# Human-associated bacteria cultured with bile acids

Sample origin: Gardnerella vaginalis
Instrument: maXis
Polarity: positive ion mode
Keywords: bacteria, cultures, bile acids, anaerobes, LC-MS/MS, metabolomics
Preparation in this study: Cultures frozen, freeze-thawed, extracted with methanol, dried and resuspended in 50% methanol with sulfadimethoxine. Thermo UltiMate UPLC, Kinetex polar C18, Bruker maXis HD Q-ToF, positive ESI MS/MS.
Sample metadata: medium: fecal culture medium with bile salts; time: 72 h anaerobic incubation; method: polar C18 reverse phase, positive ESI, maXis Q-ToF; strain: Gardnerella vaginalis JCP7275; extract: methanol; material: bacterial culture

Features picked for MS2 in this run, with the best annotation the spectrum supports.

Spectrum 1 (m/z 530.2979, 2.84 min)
LARGE, above 40% of base peak at m/z 229.155 [C11H21N2O3+],127.086 [C6H11N2O+].
MEDIUM, 10-40% at m/z 155.082 [C7H11N2O2+],230.159.
SMALL, below 10% at m/z 217.135 [C13H17N2O+],302.152,120.081 [C8H10N+],284.140,245.128 [C14H17N2O2+].
Result: Ion C27H40N5O6+, likely [M+H]+ of C27H39N5O6; structure open. Likely class: Polypeptides.
Ranked candidates for C27H39N5O6 [M+H]+: CCC(C)C(NC(=O)C1CCCN1C(=O)C(Cc1ccccc1)NC(=O)C1CCCN1C(=O)CN)C(=O)O, p=0.49 | CC(C)CC(NC(=O)C1CCCN1C(=O)C(Cc1ccccc1)NC(=O)C1CCCN1C(=O)CN)C(=O)O, p=0.21 | something else, p=0.30

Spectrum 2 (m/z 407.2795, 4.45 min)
LARGE, above 40% of base peak at m/z 353.248 [C24H33O2+ (loss of 3 H2O)],307.242 [C23H31+].
MEDIUM, 10-40% at m/z 243.138,145.103,354.256,131.085 [C10H11+],245.153 [C16H21O2+],335.237 [C24H31O+ (loss of H8O4)],157.101 [C12H13+],185.134,325.251 [C23H33O+ (loss of CH6O4)],295.202,109.102 [C8H13+],147.115.
Result: C24H38O5, [M+H]+: 3-alpha-7-beta-12-keto or an isomer (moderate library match). CC(CCC(=O)O)C1CCC2C3C(O)CC4CC(O)CCC4(C)C3CC(=O)C12C. Belongs to Lipids and lipid-like molecules > Steroids and steroid derivatives.

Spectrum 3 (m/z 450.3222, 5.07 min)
LARGE, above 40% of base peak at m/z 321.257 [C24H33+],211.149 [C16H19+],414.299 [C26H40NO3+ (loss of 2 H2O)],229.160 [C16H21O+],339.269 [C24H35O+],415.300,215.179 [C16H23+],119.083,213.165 [C16H21+],93.069 [C7H9+],201.162.
MEDIUM, 10-40% at m/z 133.102 [C10H13+],175.149 [C13H19+],76.038.
Result: Tentative: glycodeoxycholic acid (C26H43NO5, [M+H]+), CC(CCC(=O)NCC(=O)O)C1CCC2C3CCC4CC(O)CCC4(C)C3CC(O)C12C, or a close isomer. Alternative with the same formula: Glycoursodeoxycholic acid (CC(CCC(=O)NCC(=O)O)C1CCC2C3C(O)CC4CC(O)CCC4(C)C3CCC12C). Compound class: Steroids and steroid derivatives.

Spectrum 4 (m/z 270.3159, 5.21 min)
LARGE, above 40% of base peak at m/z 270.317 [precursor],186.221 [C12H28N+ (loss of C6H12)].
SMALL, below 10% at m/z 187.224,102.129,155.085,184.202,216.192,187.057,115.008.
Result: Ion formula C18H40N+; adduct and structure open. Likely class: Organonitrogen compounds.

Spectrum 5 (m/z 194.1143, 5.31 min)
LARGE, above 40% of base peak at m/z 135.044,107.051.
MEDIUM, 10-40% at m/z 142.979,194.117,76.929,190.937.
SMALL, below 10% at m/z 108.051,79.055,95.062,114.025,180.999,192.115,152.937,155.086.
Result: No confident match or formula.
